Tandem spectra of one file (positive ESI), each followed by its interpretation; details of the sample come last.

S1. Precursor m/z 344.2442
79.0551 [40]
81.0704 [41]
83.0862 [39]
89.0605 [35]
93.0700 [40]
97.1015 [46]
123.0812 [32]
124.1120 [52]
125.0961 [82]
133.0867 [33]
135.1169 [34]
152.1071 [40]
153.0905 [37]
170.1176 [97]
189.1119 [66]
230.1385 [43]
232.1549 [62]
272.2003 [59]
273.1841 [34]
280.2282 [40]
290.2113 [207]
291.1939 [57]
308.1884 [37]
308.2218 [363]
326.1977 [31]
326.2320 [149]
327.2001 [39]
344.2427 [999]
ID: The ion is C18H34NO5+. Confidence 0.99. RT 5.3 min.
Peak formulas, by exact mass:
344.2427 precursor
308.2218 C18H30NO3+
290.2113 C18H28NO2+
280.2282 C17H30NO2+
232.1549 C11H22NO4+
230.1385 C11H20NO4+
189.1119 C9H17O4+
170.1176 C9H16NO2+
153.0905 C9H13O2+
152.1071 C9H14NO+
135.1169 C10H15+
125.0961 C8H13O+
124.1120 C8H14N+
123.0812 C8H11O+
97.1015 C7H13+
93.0700 C7H9+
83.0862 C6H11+
81.0704 C6H9+
79.0551 C6H7+

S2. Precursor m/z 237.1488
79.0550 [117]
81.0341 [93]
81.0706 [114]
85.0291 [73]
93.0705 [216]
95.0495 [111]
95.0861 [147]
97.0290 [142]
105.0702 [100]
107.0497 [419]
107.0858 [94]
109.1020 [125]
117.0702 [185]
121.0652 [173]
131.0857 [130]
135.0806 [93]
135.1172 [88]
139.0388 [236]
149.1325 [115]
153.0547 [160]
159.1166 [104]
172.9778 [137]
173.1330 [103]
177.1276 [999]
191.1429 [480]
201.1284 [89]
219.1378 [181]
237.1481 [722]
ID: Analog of 3a-hydroxy-3,5a,9-trimethyl-2H,3H,3aH,4H,5H,5aH,6H,7H,8H,9bH-naphtho[1,2-b]furan-2-one (CC1=C2C3OC(=O)C(C)C3(O)CCC2(C)CCC1); mass difference -14.0157, -CH2. Formula C14H20O3, [M+H]+. Treat the relationship as a lead only. RT 5.3 min.
Peak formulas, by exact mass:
237.1481 precursor
219.1378 C14H19O2+
201.1284 C14H17O+
191.1429 C13H19O+
177.1276 C12H17O+
173.1330 C13H17+
159.1166 C12H15+
149.1325 C11H17+
135.1172 C10H15+
135.0806 C9H11O+
131.0857 C10H11+
121.0652 C8H9O+
117.0702 C9H9+
109.1020 C8H13+
107.0858 C8H11+
107.0497 C7H7O+
105.0702 C8H9+
95.0861 C7H11+
95.0495 C6H7O+
93.0705 C7H9+
81.0706 C6H9+
81.0341 C5H5O+
79.0550 C6H7+

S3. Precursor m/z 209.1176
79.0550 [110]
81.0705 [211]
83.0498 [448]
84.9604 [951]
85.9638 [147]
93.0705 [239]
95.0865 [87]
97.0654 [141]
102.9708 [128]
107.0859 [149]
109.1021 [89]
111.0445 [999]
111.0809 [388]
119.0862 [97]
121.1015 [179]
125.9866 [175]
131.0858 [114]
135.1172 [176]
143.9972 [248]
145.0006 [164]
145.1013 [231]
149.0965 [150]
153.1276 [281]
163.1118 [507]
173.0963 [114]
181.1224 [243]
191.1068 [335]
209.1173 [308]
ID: The ion is C12H17O3+. May be an in-source fragment. Confidence 1.00. RT 5.3 min.
Peak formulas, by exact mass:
209.1173 precursor
191.1068 C12H15O2+
181.1224 C11H17O2+
173.0963 C12H13O+
163.1118 C11H15O+
153.1276 C10H17O+
149.0965 C10H13O+
145.1013 C11H13+
135.1172 C10H15+
131.0858 C10H11+
121.1015 C9H13+
119.0862 C9H11+
111.0809 C7H11O+
111.0445 C6H7O2+
109.1021 C8H13+
107.0859 C8H11+
97.0654 C6H9O+
95.0865 C7H11+
93.0705 C7H9+
83.0498 C5H7O+
81.0705 C6H9+
79.0550 C6H7+

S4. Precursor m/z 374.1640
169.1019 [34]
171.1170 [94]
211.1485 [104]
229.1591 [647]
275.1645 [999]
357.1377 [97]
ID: Ion C17H28NO6S+, likely [M+NH4]+ of C17H24O6S; structure open. Confidence 0.91. RT 5.4 min.
Peak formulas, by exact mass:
357.1377 C17H25O6S+
275.1645 C17H23O3+
229.1591 C16H21O+
211.1485 C16H19+
171.1170 C13H15+

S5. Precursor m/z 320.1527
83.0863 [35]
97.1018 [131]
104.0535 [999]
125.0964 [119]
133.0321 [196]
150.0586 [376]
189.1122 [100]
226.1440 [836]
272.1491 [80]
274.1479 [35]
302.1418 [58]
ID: Ion C14H26NO5S+, likely [M+H]+ of C14H25NO5S; structure open. Confidence 1.00. RT 5.4 min.
Chance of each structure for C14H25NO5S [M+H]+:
CSCCC(NC(=O)CCCCCCCC(=O)O)C(=O)O (in silico): 22%
something else: 78%
Peak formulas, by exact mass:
302.1418 C14H24NO4S+
272.1491 C13H22NO5+
226.1440 C12H20NO3+
189.1122 C9H17O4+
150.0586 C5H12NO2S+
133.0321 C5H9O2S+
125.0964 C8H13O+
104.0535 C4H10NS+
97.1018 C7H13+

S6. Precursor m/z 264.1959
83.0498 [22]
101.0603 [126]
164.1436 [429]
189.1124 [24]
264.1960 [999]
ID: The ion is C16H26NO2+. Confidence 0.99. RT 5.4 min.
Peak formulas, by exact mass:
264.1960 precursor
164.1436 C11H18N+
101.0603 C5H9O2+
83.0498 C5H7O+

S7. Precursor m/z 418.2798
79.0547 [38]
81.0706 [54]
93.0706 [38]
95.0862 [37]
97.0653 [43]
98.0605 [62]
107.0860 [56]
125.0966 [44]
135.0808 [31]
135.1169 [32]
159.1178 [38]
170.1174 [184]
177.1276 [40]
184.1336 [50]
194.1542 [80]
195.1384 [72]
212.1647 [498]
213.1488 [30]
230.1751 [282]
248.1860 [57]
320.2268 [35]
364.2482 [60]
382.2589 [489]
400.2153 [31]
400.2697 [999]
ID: Ion C21H40NO7+, likely [M+H]+ of C21H39NO7; structure open. Confidence 0.96. RT 5.6 min.
Peak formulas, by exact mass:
400.2697 C21H38NO6+
382.2589 C21H36NO5+
364.2482 C21H34NO4+
248.1860 C12H26NO4+
230.1751 C12H24NO3+
212.1647 C12H22NO2+
195.1384 C12H19O2+
194.1542 C12H20NO+
184.1336 C10H18NO2+
170.1174 C9H16NO2+
125.0966 C8H13O+
107.0860 C8H11+
98.0605 C5H8NO+
97.0653 C6H9O+
81.0706 C6H9+

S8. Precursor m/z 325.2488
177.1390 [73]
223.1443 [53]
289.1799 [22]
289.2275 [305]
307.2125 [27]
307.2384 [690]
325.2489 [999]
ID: Ion C18H33N2O3+, likely [M+H]+ of C18H32N2O3; structure open. Confidence 0.91. RT 5.6 min.
Peak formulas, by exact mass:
325.2489 precursor
307.2384 C18H31N2O2+
289.2275 C18H29N2O+
223.1443 C12H19N2O2+
177.1390 C11H17N2+

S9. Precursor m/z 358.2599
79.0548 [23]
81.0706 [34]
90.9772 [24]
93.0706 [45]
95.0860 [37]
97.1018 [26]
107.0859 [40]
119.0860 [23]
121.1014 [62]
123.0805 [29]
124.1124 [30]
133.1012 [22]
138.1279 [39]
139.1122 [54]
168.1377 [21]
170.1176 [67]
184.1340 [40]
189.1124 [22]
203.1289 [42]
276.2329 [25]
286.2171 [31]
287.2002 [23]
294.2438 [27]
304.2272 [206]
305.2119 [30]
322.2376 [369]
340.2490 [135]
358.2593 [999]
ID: Ion C19H36NO5+, likely [M+H]+ of C19H35NO5; structure open. Confidence 0.75. RT 5.7 min.
Peak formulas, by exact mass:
358.2593 precursor
340.2490 C19H34NO4+
322.2376 C19H32NO3+
305.2119 C19H29O3+
304.2272 C19H30NO2+
294.2438 C18H32NO2+
286.2171 C19H28NO+
276.2329 C18H30NO+
203.1289 C10H19O4+
189.1124 C9H17O4+
184.1340 C10H18NO2+
170.1176 C9H16NO2+
139.1122 C9H15O+
138.1279 C9H16N+
133.1012 C10H13+
124.1124 C8H14N+
123.0805 C8H11O+
121.1014 C9H13+
119.0860 C9H11+
107.0859 C8H11+
97.1018 C7H13+
95.0860 C7H11+
93.0706 C7H9+
81.0706 C6H9+
79.0548 C6H7+

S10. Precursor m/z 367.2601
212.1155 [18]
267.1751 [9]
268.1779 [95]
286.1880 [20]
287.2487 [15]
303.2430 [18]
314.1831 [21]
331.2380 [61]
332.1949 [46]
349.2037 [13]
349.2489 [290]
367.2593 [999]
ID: Best ion formula, uncertain: C20H35N2O4+. Confidence 0.59. RT 5.8 min.
Chance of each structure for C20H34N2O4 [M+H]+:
CCCCCCC1CCC2(NC(=O)NC2=O)C1CCCCCCC(=O)O: 10%
something else: 90%
Peak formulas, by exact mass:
367.2593 precursor
349.2489 C20H33N2O3+
331.2380 C20H31N2O2+
303.2430 C19H31N2O+
287.2487 C19H31N2+
268.1779 C14H24N2O3+•

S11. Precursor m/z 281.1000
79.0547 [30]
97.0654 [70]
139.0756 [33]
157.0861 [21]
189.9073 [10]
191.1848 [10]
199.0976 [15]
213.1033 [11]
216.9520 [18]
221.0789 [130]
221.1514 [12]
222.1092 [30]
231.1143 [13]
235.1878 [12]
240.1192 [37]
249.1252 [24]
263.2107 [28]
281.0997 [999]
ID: Ion C12H18NaO6+, likely [M+Na]+ of C12H18O6; structure open. Confidence 0.97. RT 5.9 min.
Chance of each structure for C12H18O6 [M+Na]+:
(2,3-diacetyloxycyclohexyl) acetate, CC(=O)OC1CCCC(OC(C)=O)C1OC(C)=O: 17%
[(2R,3S)-2,3-diacetyloxyhex-5-enyl] acetate, C=CCC(OC(C)=O)C(COC(C)=O)OC(C)=O: 9%
(3,4-diacetyloxycyclohexyl) acetate, CC(=O)OC1CCC(OC(C)=O)C(OC(C)=O)C1: 8%
2,3-bis(acetyloxymethyl)but-3-enyl acetate, C=C(COC(C)=O)C(COC(C)=O)COC(C)=O: 3%
something else: 63%
Peak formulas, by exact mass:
281.0997 precursor
221.0789 C10H14NaO4+
199.0976 C10H15O4+
157.0861 C8H13O3+
139.0756 C8H11O2+
97.0654 C6H9O+
79.0547 C6H7+

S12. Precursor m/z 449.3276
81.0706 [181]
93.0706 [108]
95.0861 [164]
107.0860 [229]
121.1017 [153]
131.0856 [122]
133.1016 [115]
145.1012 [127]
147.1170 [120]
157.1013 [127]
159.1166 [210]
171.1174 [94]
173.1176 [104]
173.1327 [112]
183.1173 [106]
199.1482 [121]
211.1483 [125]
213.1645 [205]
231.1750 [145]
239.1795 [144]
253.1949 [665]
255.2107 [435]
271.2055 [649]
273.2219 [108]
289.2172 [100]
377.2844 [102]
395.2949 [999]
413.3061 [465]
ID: The ion is C27H45O5+. Likely class: Steroids and steroid derivatives. Confidence 1.00. RT 6.0 min.
Chance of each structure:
CC(CCC(O)C(C)C1C(O)CC2C3C(O)CC4CC(O)CCC4(C)C3CCC21C)C(=O)O as [M+H-H2O]+: 17%
CC(CCC(O)C(C)C1CCC2C3C(O)CC4CC(O)CCC4(C)C3CC(O)C12C)C(=O)O as [M+H-H2O]+: 9%
CC1CCC(C(C)C2CCC3C4C(O)CC5CC(O)CCC5(C)C4CC(O)C23C)OC1=O as [M+H]+: 3%
CC(CCC(O)C(C)C(=O)O)C1C(O)CC2C3C(O)CC4CC(O)CCC4(C)C3CCC21C as [M+H-H2O]+: 3%
something else: 68%
Peak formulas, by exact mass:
413.3061 C27H41O3+
395.2949 C27H39O2+
377.2844 C27H37O+
289.2172 C19H29O2+
273.2219 C19H29O+
271.2055 C19H27O+
255.2107 C19H27+
239.1795 C18H23+
231.1750 C16H23O+
213.1645 C16H21+
211.1483 C16H19+
199.1482 C15H19+
183.1173 C14H15+
173.1327 C13H17+
173.1176 C9H17O3+
171.1174 C13H15+
159.1166 C12H15+
157.1013 C12H13+
147.1170 C11H15+
145.1012 C11H13+
133.1016 C10H13+
131.0856 C10H11+
121.1017 C9H13+
107.0860 C8H11+
95.0861 C7H11+
93.0706 C7H9+
81.0706 C6H9+

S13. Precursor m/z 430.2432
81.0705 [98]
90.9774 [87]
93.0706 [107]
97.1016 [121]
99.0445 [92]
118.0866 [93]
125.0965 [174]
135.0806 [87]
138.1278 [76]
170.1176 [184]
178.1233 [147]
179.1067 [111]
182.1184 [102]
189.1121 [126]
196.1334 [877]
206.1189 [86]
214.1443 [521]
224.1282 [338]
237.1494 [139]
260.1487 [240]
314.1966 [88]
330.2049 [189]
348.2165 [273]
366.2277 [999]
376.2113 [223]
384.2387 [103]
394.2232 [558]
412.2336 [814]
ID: Ion C21H36NO8+, likely [M+H]+ of C21H35NO8; structure open. Confidence 0.81. RT 6.1 min.
Peak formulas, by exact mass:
412.2336 C21H34NO7+
394.2232 C21H32NO6+
384.2387 C20H34NO6+
366.2277 C20H32NO5+
314.1966 C16H28NO5+
237.1494 C14H21O3+
224.1282 C12H18NO3+
214.1443 C11H20NO3+
206.1189 C12H16NO2+
196.1334 C11H18NO2+
189.1121 C9H17O4+
182.1184 C10H16NO2+
179.1067 C11H15O2+
178.1233 C11H16NO+
170.1176 C9H16NO2+
138.1278 C9H16N+
135.0806 C9H11O+
125.0965 C8H13O+
118.0866 C5H12NO2+
99.0445 C5H7O2+
97.1016 C7H13+
93.0706 C7H9+
81.0705 C6H9+

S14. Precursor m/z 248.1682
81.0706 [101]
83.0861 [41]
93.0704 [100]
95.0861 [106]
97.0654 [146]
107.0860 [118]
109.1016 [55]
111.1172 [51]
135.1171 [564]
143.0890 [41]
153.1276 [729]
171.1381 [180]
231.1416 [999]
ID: Best ion formula, uncertain: C12H26NO2S+. Confidence 0.80. RT 6.3 min.
Peak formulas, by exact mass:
231.1416 C12H23O2S+
171.1381 C10H19O2+
153.1276 C10H17O+
143.0890 C8H15S+
135.1171 C10H15+
111.1172 C8H15+
109.1016 C8H13+
107.0860 C8H11+
97.0654 C6H9O+
95.0861 C7H11+
93.0704 C7H9+
83.0861 C6H11+
81.0706 C6H9+

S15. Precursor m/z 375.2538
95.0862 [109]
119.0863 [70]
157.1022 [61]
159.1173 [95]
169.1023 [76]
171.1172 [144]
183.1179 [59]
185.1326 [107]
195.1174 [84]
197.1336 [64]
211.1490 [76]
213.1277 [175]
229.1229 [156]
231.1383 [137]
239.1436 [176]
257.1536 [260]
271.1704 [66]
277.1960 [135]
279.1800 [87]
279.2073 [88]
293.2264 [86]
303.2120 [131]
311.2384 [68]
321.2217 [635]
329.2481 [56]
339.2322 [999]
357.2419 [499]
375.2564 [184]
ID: The ion is C23H35O4+. Likely class: Steroids and steroid derivatives. Confidence 1.00. RT 6.4 min.
Chance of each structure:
CC(CC(=O)O)C1CCC2C3C(=O)CC4CC(O)CCC4(C)C3CC(O)C12C as [M+H-H2O]+: 40%
CC12CCC(O)CC1CCC1C2CC(O)C2(C)C(C3=CC(=O)OC3)CCC12 as [M+H]+: 7%
Digitoxigenin, CC12CCC(O)CC1CCC1C2CCC2(C)C(C3=CC(=O)OC3)CCC12O as [M+H]+: 4%
CC12CCC(O)CC1CC(=O)C1C2CC(O)C2(C)C(CCCC(=O)O)CCC12 as [M+H-H2O]+: 3%
something else: 46%
Peak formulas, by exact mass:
375.2564 precursor
339.2322 C23H31O2+
329.2481 C22H33O2+
321.2217 C23H29O+
311.2384 C22H31O+
303.2120 C23H27+
293.2264 C22H29+
277.1960 C21H25+
271.1704 C18H23O2+
257.1536 C17H21O2+
231.1383 C15H19O2+
229.1229 C15H17O2+
213.1277 C15H17O+
211.1490 C16H19+
197.1336 C15H17+
195.1174 C15H15+
185.1326 C14H17+
183.1179 C14H15+
171.1172 C13H15+
169.1023 C13H13+
159.1173 C12H15+
157.1022 C12H13+
119.0863 C9H11+
95.0862 C7H11+

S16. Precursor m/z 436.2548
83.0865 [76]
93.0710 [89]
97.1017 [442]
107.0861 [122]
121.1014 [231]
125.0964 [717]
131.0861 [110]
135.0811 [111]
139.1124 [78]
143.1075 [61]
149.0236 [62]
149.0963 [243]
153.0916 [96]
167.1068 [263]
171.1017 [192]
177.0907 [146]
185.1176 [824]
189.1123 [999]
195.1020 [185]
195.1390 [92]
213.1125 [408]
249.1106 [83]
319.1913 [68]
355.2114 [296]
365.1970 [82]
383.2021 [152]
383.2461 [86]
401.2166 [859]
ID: Ion C20H38NO9+, likely [M+NH4]+ of C20H34O9; structure open. Confidence 0.96. RT 6.5 min.
Peak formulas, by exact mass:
401.2166 C20H33O8+
365.1970 C20H29O6+
355.2114 C19H31O6+
319.1913 C19H27O4+
213.1125 C11H17O4+
195.1390 C12H19O2+
195.1020 C11H15O3+
189.1123 C9H17O4+
185.1176 C10H17O3+
177.0907 C11H13O2+
171.1017 C9H15O3+
167.1068 C10H15O2+
153.0916 C9H13O2+
149.0963 C10H13O+
149.0236 C8H5O3+
143.1075 C8H15O2+
139.1124 C9H15O+
135.0811 C9H11O+
131.0861 C10H11+
125.0964 C8H13O+
121.1014 C9H13+
107.0861 C8H11+
97.1017 C7H13+
93.0710 C7H9+
83.0865 C6H11+

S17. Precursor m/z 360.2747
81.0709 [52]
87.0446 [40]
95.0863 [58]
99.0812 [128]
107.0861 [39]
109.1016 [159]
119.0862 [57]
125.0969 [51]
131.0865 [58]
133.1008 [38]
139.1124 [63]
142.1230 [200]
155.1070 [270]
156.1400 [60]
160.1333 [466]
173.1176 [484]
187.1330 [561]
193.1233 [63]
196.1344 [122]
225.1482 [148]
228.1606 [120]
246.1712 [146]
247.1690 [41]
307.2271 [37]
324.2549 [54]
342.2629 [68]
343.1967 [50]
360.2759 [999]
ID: Ion C19H38NO5+, likely [M+H]+ of C19H37NO5; structure open. Confidence 0.88. RT 6.6 min.
Peak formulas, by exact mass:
360.2759 precursor
324.2549 C19H34NO3+
307.2271 C19H31O3+
246.1712 C12H24NO4+
228.1606 C12H22NO3+
196.1344 C11H18NO2+
193.1233 C12H17O2+
187.1330 C10H19O3+
173.1176 C9H17O3+
160.1333 C8H18NO2+
155.1070 C9H15O2+
142.1230 C8H16NO+
139.1124 C9H15O+
133.1008 C10H13+
131.0865 C10H11+
125.0969 C8H13O+
119.0862 C9H11+
109.1016 C8H13+
107.0861 C8H11+
99.0812 C6H11O+
95.0863 C7H11+
87.0446 C4H7O2+
81.0709 C6H9+

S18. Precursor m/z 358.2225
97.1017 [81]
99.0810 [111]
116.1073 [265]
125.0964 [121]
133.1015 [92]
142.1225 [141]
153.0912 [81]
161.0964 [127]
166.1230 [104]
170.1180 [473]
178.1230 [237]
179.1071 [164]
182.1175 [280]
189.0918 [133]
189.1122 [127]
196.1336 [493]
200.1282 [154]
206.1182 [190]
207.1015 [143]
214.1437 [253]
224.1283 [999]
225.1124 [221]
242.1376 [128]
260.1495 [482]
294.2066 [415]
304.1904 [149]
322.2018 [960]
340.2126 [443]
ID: The ion is C18H32NO6+. Confidence 0.96. RT 6.7 min.
Peak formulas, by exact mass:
340.2126 C18H30NO5+
322.2018 C18H28NO4+
304.1904 C18H26NO3+
294.2066 C17H28NO3+
260.1495 C12H22NO5+
225.1124 C12H17O4+
224.1283 C12H18NO3+
214.1437 C11H20NO3+
200.1282 C10H18NO3+
196.1336 C11H18NO2+
189.1122 C9H17O4+
189.0918 C12H13O2+
182.1175 C10H16NO2+
179.1071 C11H15O2+
178.1230 C11H16NO+
170.1180 C9H16NO2+
166.1230 C10H16NO+
161.0964 C11H13O+
153.0912 C9H13O2+
142.1225 C8H16NO+
133.1015 C10H13+
125.0964 C8H13O+
116.1073 C6H14NO+
99.0810 C6H11O+
97.1017 C7H13+

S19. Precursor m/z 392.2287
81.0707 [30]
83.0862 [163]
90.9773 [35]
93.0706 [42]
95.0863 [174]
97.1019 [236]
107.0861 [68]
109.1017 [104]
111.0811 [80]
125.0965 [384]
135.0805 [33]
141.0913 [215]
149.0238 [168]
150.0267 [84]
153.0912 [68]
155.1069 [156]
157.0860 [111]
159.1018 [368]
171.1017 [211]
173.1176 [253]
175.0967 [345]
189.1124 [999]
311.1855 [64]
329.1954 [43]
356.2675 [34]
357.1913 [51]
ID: Ion C18H34NO8+, likely [M+NH4]+ of C18H30O8; structure open. Confidence 0.97. RT 6.7 min.
Chance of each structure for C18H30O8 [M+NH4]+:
O=C(O)CCCCCCCC(=O)OCOC(=O)CCCCCCC(=O)O (in silico): 22%
9-(8-carboxyoctanoylperoxy)-9-oxononanoic acid, O=C(O)CCCCCCCC(=O)OOC(=O)CCCCCCCC(=O)O: 6%
something else: 72%
Peak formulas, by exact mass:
357.1913 C18H29O7+
311.1855 C17H27O5+
189.1124 C9H17O4+
175.0967 C8H15O4+
173.1176 C9H17O3+
171.1017 C9H15O3+
159.1018 C8H15O3+
157.0860 C8H13O3+
155.1069 C9H15O2+
153.0912 C9H13O2+
149.0238 C8H5O3+
141.0913 C8H13O2+
125.0965 C8H13O+
111.0811 C7H11O+
109.1017 C8H13+
107.0861 C8H11+
97.1019 C7H13+
95.0863 C7H11+
93.0706 C7H9+
83.0862 C6H11+

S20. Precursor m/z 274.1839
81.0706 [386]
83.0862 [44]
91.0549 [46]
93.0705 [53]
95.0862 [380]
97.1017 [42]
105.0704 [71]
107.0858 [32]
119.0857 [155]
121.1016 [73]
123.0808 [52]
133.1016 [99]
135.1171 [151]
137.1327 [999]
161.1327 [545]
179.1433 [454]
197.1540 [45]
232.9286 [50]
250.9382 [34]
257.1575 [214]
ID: The ion is C14H28NO2S+. Confidence 0.96. RT 7.0 min.
Peak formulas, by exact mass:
257.1575 C14H25O2S+
197.1540 C12H21O2+
179.1433 C12H19O+
161.1327 C12H17+
137.1327 C10H17+
135.1171 C10H15+
133.1016 C10H13+
123.0808 C8H11O+
121.1016 C9H13+
119.0857 C9H11+
105.0704 C8H9+
97.1017 C7H13+
95.0862 C7H11+
93.0705 C7H9+
91.0549 C7H7+
83.0862 C6H11+
81.0706 C6H9+

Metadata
Sample origin: Mus musculus
Acquired on: Q Exactive
Preparation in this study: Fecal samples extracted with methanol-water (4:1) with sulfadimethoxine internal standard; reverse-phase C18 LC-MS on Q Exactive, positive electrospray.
This injection: material: feces; method: C18 reverse phase, positive ESI, Q Exactive; extract: methanol-water (4:1); health: healthy
Project: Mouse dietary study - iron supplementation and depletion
